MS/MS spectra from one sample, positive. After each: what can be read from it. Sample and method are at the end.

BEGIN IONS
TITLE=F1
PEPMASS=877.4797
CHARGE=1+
248.1377 3 C11H19N3NaO2+
275.1490 1
334.1737 3
347.2057 11
374.2179 3
382.1754 2
433.2424 3
446.2738 21
474.2690 1
481.2421 3
490.2990 2
492.2818 2
589.3320 8
686.3859 23
730.4109 5
776.4307 1
815.4454 1
833.4540 41
859.4705 1
877.4803 100 C43H66N8NaO10+ precursor
END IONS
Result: Ion C43H66N8NaO10+, likely [M+Na]+ of C43H66N8O10; structure open. Likely class: Polypeptides. Confidence 0.94. Retention 180 s.
Structure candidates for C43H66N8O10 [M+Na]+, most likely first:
CC(C)C(NC(=O)C(NC(=O)C1CCCN1C(=O)C(N)C(C)O)C(C)C)C(=O)NC(C(=O)N1CCCC1C(=O)N1CCCC1C(=O)NC(Cc1ccccc1)C(=O)O)C(C)C, p=48%
other, p=52%

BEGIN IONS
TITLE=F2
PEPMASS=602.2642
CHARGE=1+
116.0707 37 C5H10NO2+
120.0808 6 C8H10N+
167.0817 14 C8H11N2O2+
215.0854 3
217.1339 100 C13H17N2O+
243.0804 3
245.1286 39 C14H17N2O2+
257.0954 8
263.1391 6 C14H19N2O3+
340.1330 33 C15H22N3O4S+
360.1922 18
459.2066 10 C23H31N4O4S+
487.2009 4
END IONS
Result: Ion C29H40N5O7S+, likely [M+H]+ of C29H39N5O7S; structure open. Confidence 1.00. Retention 181 s.
Structure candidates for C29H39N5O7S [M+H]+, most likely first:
CSCCC(NC(=O)C1CCC(=O)N1)C(=O)N1CCCC1C(=O)NC(Cc1ccccc1)C(=O)N1CCCC1C(=O)O (in silico), p=22%
other, p=78%

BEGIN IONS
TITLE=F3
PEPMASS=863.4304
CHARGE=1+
102.0549 3
120.0809 43 C8H10N+
141.1023 36 C7H13N2O+
169.0974 32 C8H13N2O2+
195.1503 4
199.1081 38 C9H15N2O3+
217.1340 19 C13H17N2O+
219.1496 8 C13H19N2O+
223.1087 10 C11H15N2O3+
227.1030 100 C10H15N2O4+
245.1281 14 C14H17N2O2+
247.1450 7 C14H19N2O2+
298.1531 6
316.1681 6
322.1768 4
326.1712 44
374.1721 8
445.2446 6
471.2233 4
473.2390 9
542.2646 4 C32H36N3O5+
548.2722 19 C26H38N5O8+
613.3334 4
641.3367 9
863.4301 24 C43H59N8O11+ precursor
END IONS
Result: Ion C43H59N8O11+, likely [M+H]+ of C43H58N8O11; structure open. Confidence 0.90. Retention 183 s.

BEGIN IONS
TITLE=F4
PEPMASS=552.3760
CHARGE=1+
86.0966 29 C5H12N+
98.0601 3
183.1493 36 C10H19N2O+
211.1442 42 C11H19N2O2+
229.1548 100 C11H21N2O3+
324.2282 13 C17H30N3O3+
342.2391 7 C17H32N3O4+
552.3756 18 C28H50N5O6+ precursor
END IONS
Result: Ion C28H50N5O6+, likely [M+H]+ of C28H49N5O6; structure open. Likely class: Carboxylic acids and derivatives. Confidence 1.00. Retention 184 s.
Structure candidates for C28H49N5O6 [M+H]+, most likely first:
CC(C)CC(N)C(=O)N1CCCC1C(=O)NC(CC(C)C)C(=O)N1CCCC1C(=O)NC(CC(C)C)C(=O)O, p=33%
CCC(C)C(N)C(=O)N1CCCC1C(=O)NC(C(=O)N1CCCC1C(=O)NC(C(=O)O)C(C)CC)C(C)CC (in silico), p=10%
other, p=57%

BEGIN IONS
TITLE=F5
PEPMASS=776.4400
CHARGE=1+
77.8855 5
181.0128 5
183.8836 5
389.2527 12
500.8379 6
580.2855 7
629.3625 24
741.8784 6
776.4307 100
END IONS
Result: Not annotated. Retention 184 s.

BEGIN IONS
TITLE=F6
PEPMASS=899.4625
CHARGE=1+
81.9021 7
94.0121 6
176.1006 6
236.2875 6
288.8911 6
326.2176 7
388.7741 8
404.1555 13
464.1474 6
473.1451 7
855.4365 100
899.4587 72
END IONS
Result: Unknown. Retention 186 s.

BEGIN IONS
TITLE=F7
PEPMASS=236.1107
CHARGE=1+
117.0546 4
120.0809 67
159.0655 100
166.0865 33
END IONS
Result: Unassigned. Retention 187 s.

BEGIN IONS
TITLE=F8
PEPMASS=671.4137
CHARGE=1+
98.0602 7 C5H8NO+
120.0809 20 C8H10N+
126.0551 8 C6H8NO2+
171.1495 4
195.1129 4 C10H15N2O2+
199.1442 3
217.1339 22 C13H17N2O+
245.1286 15 C14H17N2O2+
263.1388 5 C14H19N2O3+
279.1703 11 C15H23N2O3+
342.1815 4
360.1920 7 C19H26N3O4+
376.2232 14 C20H30N3O4+
473.2762 100 C25H37N4O5+
END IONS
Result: Ion C35H55N6O7+, likely [M+H]+ of C35H54N6O7; structure open. Likely class: Polypeptides. Confidence 1.00. Retention 189 s.
Structure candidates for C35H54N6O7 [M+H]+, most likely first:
CC(C)CC(NC(=O)C(Cc1ccccc1)NC(=O)C1CCCN1C(=O)C1CCCN1C(=O)C(NC(=O)C(N)C(C)C)C(C)C)C(=O)O, p=47%
CCC(C)C(NC(=O)C(Cc1ccccc1)NC(=O)C1CCCN1C(=O)C1CCCN1C(=O)C(NC(=O)C(N)C(C)C)C(C)C)C(=O)O (in silico), p=3%
other, p=50%

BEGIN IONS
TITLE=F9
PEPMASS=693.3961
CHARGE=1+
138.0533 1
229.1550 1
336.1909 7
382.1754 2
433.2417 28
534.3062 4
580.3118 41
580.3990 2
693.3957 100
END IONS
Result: Ion C35H54N6NaO7+, likely [M+Na]+ of C35H54N6O7; structure open. Likely class: Polypeptides. Confidence 0.99. Retention 189 s.
Structure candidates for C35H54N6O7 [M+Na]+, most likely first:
CC(C)CC(NC(=O)C(Cc1ccccc1)NC(=O)C1CCCN1C(=O)C1CCCN1C(=O)C(NC(=O)C(N)C(C)C)C(C)C)C(=O)O, p=45%
CCC(C)C(NC(=O)C(Cc1ccccc1)NC(=O)C1CCCN1C(=O)C1CCCN1C(=O)C(NC(=O)C(N)C(C)C)C(C)C)C(=O)O (in silico), p=5%
other, p=50%

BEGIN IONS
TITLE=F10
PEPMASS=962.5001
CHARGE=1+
120.0809 17 C8H10N+
169.0971 5 C8H13N2O2+
171.1134 4 C8H15N2O2+
199.1081 32 C9H15N2O3+
217.1341 41 C13H17N2O+
219.1495 8 C13H19N2O+
223.1081 9 C11H15N2O3+
227.1030 100
245.1285 22 C14H17N2O2+
247.1441 4
268.1662 4
298.1756 7 C14H24N3O4+
322.1751 4
326.1716 42
445.2455 5
471.2255 6
473.2404 7
548.2727 24
570.2914 7
740.3953 4
792.3934 15
END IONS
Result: Ion C48H68N9O12+, likely [M+H]+ of C48H67N9O12; structure open. Likely class: Carboxylic acids and derivatives. Confidence 0.93. Retention 190 s.
Structure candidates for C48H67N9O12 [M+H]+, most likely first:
CC(NC(=O)C(N)C(C)C)C(=O)N1CCCC1C(=O)NC(Cc1ccccc1)C(=O)N1CCCC1C(=O)NC(CCC(=O)O)C(=O)NC(C(=O)NC(Cc1ccccc1)C(=O)NCC(=O)O)C(C)C (in silico), p=11%
other, p=89%

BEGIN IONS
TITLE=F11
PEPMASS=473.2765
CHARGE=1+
79.9980 3
83.8951 2
88.9102 2
98.0603 6 C5H8NO+
120.0808 44 C8H10N+
126.0546 10 C6H8NO2+
175.9606 3
195.1121 3 C10H15N2O2+
215.1392 6 C10H19N2O3+
217.1337 55 C13H17N2O+
231.1494 6 C14H19N2O+
245.1284 33 C14H17N2O2+
259.1447 3 C15H19N2O2+
263.1378 7
279.1707 21 C15H23N2O3+
296.1667 3
360.1948 6
374.3384 3
376.2243 28 C20H30N3O4+ (C5H7NO lost)
473.2761 100 C25H37N4O5+ precursor
END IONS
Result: Ion C25H37N4O5+, likely [M+H]+ of C25H36N4O5; structure open. Likely class: Polypeptides. Confidence 0.98. Retention 192 s.
Structure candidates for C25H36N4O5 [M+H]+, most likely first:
CC(C)CC(NC(=O)C(Cc1ccccc1)NC(=O)C1CCCN1C(=O)C1CCCN1)C(=O)O (in silico), p=9%
CCC(C)C(NC(=O)C(Cc1ccccc1)NC(=O)C1CCCN1C(=O)C1CCCN1)C(=O)O (in silico), p=6%
other, p=85%

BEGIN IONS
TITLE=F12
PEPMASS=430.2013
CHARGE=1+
174.0585 50 C7H12NO2S+
183.1496 7 C10H19N2O+
202.0529 8 C8H12NO3S+
229.1550 100 C11H21N2O3+
271.1119 5 C12H19N2O3S+
299.1058 19 C13H19N2O4S+
382.1996 4
END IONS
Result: Ion C19H32N3O6S+, likely [M+H]+ of C19H31N3O6S; structure open. Likely class: Carboxylic acids and derivatives. Confidence 0.92. Retention 192 s.

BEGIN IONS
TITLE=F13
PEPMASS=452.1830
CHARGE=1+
138.0524 10 C5H9NNaO2+
196.0405 8 C7H11NNaO2S+
242.0459 7
251.1361 15 C11H20N2NaO3+
339.0990 74 C13H20N2NaO5S+
452.1827 100 C19H31N3NaO6S+ precursor
END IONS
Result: Ion C19H31N3NaO6S+, likely [M+Na]+ of C19H31N3O6S; structure open. Likely class: Carboxylic acids and derivatives. Confidence 0.96. Retention 193 s.

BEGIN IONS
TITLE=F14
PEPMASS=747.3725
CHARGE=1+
86.0966 28 C5H12N+
116.0710 12 C5H10NO2+
136.0764 9 C8H10NO+
233.1289 100 C13H17N2O2+
261.1233 41 C14H17N2O3+
279.1348 3
372.1951 7 C25H26NO2+
376.1859 14 C19H26N3O5+
469.2468 9
END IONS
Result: Ion C39H51N6O9+, likely [M+H]+ of C39H50N6O9; structure open. Likely class: Polypeptides. Confidence 0.95. Retention 199 s.
Structure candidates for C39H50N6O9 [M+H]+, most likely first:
CC(C)CC(NC(=O)C(Cc1ccccc1)NC(=O)C1CCC(=O)N1)C(=O)N1CCCC1C(=O)NC(Cc1ccc(O)cc1)C(=O)N1CCCC1C(=O)O (in silico), p=18%
other, p=82%

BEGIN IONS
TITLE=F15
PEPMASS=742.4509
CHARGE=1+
86.0967 27 C5H12N+
91.0597 6
120.0807 8 C8H10N+
127.0869 23 C6H11N2O+
155.0817 41 C7H11N2O2+
183.1493 100 C10H19N2O+
199.1790 6
211.1444 70 C11H19N2O2+
217.1343 11 C13H17N2O+
223.1446 9 C12H19N2O2+
231.1706 11 C11H23N2O3+
264.9714 6
284.1385 7
324.2282 24 C17H30N3O3+
370.2116 8
441.3082 57 C22H41N4O5+
512.2878 6 C27H38N5O5+
597.3779 10
625.3745 9
637.5510 7
742.4510 12 C38H60N7O8+ precursor
END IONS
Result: Ion C38H60N7O8+, likely [M+H]+ of C38H59N7O8; structure open. Likely class: Polypeptides. Confidence 0.95. Retention 200 s.
Structure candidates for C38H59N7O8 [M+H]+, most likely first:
CCC(C)C(NC(=O)C(NC(=O)C1CCCN1C(=O)C(Cc1ccccc1)NC(=O)C1CCCN1C(=O)CN)C(C)CC)C(=O)NC(C(=O)O)C(C)C, p=48%
CCC(C)C(NC(=O)C1CCCN1C(=O)C(Cc1ccccc1)NC(=O)C1CCCN1C(=O)CN)C(=O)NC(CC(C)C)C(=O)NC(C(=O)O)C(C)C, p=12%
other, p=40%

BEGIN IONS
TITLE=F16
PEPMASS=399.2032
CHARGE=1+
109.0761 100 C6H9N2+
116.0707 83 C5H10NO2+
128.0706 9 C6H10NO2+
132.0808 13 C9H10N+
201.1389 28 C13H17N2+
229.1339 13 C14H17N2O+
256.1446 21 C15H18N3O+
257.1289 24 C15H17N2O2+
275.1392 6 C15H19N2O3+
372.1917 16 C20H26N3O4+ (HCN lost)
END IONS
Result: Ion C21H27N4O4+, likely [M+H]+ of C21H26N4O4; structure open. Likely class: Carboxylic acids and derivatives. Confidence 0.99. Retention 202 s.
Structure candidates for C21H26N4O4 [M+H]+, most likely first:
N#CCN1CCCC1C(=O)NC(Cc1ccccc1)C(=O)N1CCCC1C(=O)O (in silico), p=17%
other, p=83%

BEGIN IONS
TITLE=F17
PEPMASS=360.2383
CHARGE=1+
83.0857 4
84.0446 6 C4H6NO+
96.0445 21 C5H6NO+
98.0603 4 C5H8NO+
99.0442 4 C5H7O2+
109.0285 6 C6H5O2+
126.0551 33 C6H8NO2+
127.0390 3
144.0657 100 C6H10NO3+
163.1484 3
276.1953 8 C17H26NO2+ (CH8O4 lost)
294.2062 35 C17H28NO3+ (CH6O3 lost)
324.2181 5 C18H30NO4+ (2 H2O lost)
342.2285 11 C18H32NO5+ (H2O lost)
360.2373 6 C18H34NO6+ precursor
END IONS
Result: Composition C18H34NO6+; not identified further. Confidence 1.00. Retention 203 s.

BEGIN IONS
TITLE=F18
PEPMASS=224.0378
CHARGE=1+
86.9901 3 C3H3OS+
90.9479 4
105.0006 4 C3H5O2S+
113.9638 17 C3NO2S+
120.0445 68 C7H6NO+
131.9745 4 C3H2NO3S+ (C7H8 lost)
141.9586 20 C4NO3S+ (C6H10 lost)
155.9742 5
159.9695 17
177.9565 4
178.0323 41 C9H8NOS+ (CH2O2 lost)
200.9725 3
224.0379 100 C10H10NO3S+ precursor
END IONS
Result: [M+H]+ of C10H9NO3S: Dihydroaeruginoic acid, O=C(O)C1CSC(c2ccccc2O)=N1. Likely class: Carboxylic acids and derivatives. Confidence 0.93. Retention 204 s.
Structure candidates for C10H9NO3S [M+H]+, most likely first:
Dihydroaeruginoic acid, O=C(O)C1CSC(c2ccccc2O)=N1, p=93%
other, p=7%

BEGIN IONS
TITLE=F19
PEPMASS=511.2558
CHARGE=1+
130.0651 13 C9H8N+
227.1181 70 C14H15N2O+
229.1547 11 C11H21N2O3+
255.1128 100 C15H15N2O2+
283.1075 35 C16H15N2O3+
380.1610 5 C21H22N3O4+
END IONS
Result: Ion C27H35N4O6+, likely [M+H]+ of C27H34N4O6; structure open. Confidence 0.95. Retention 207 s.

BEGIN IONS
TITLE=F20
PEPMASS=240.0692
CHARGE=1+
103.0213 11 C4H7OS+
120.0445 13 C7H6NO+
178.0319 11 C9H8NOS+ (C2H6O2 lost)
190.0323 100 C10H8NOS+ (CH6O2 lost)
208.0429 27 C10H10NO2S+ (CH4O lost)
222.0585 14 C11H12NO2S+ (H2O lost)
240.0691 19 C11H14NO3S+ precursor
END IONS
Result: Ion C11H14NO3S+, likely [M+H]+ of C11H13NO3S; structure open. Confidence 0.97. Retention 211 s.
Structure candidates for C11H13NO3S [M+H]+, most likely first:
COC(O)C1CSC(c2ccccc2O)=N1 (in silico), p=9%
COCC1(O)CSC(c2ccccc2O)=N1 (in silico), p=4%
COC1(CO)CSC(c2ccccc2O)=N1 (in silico), p=3%
COC1SC(c2ccccc2O)=NC1CO (in silico), p=3%
other, p=81%

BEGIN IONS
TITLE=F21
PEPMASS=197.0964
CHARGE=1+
141.0700 30 C11H9+ (C3H4O lost)
155.0860 6 C12H11+ (C2H2O lost)
169.1011 7 C13H13+ (CO lost)
178.0788 1
179.0858 29 C14H11+ (H2O lost)
197.0963 100 C14H13O+ precursor
END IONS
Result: Composition C14H13O+; not identified further. Confidence 1.00. Retention 214 s.

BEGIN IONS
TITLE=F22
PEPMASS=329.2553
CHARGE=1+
112.0870 7 C5H10N3+
113.0706 1 C5H9N2O+
114.1030 3 C5H12N3+
115.0867 7 C5H11N2O+
116.0706 11 C5H10NO2+
130.0975 1 C5H12N3O+
157.1084 1 C6H13N4O+
158.0927 32 C6H12N3O2+ (piece *C(CCCN=C(N)N)C(=O)O)
172.1698 1 C10H22NO+ (piece *NC(=O)CCCCCCCCC)
175.1190 16 C6H15N4O2+ (piece *NC(CCCN=C(N)N)C(=O)O)
269.2225 5 C15H29N2O2+ (CH4N2O lost)
270.2069 15 C15H28NO3+ (piece *CCCC(NC(=O)CCCCCCCCC)C(=O)O)
312.2290 14 C16H30N3O3+ (NH3 lost)
329.2551 100 C16H33N4O3+ precursor
END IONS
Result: C10:0 N-Acyl Arginine, C16H32N4O3, [M+H]+, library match (level 2). SMILES CCCCCCCCCC(=O)NC(CCCN=C(N)N)C(=O)O. Retention 218 s.

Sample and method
The study covers: Pseudomonas, Bacillus
Mass spectrometer: Q Exactive
Sample metadata: medium: LB; time: 96 hours
Title: Pseud Bac timecourse
Accession: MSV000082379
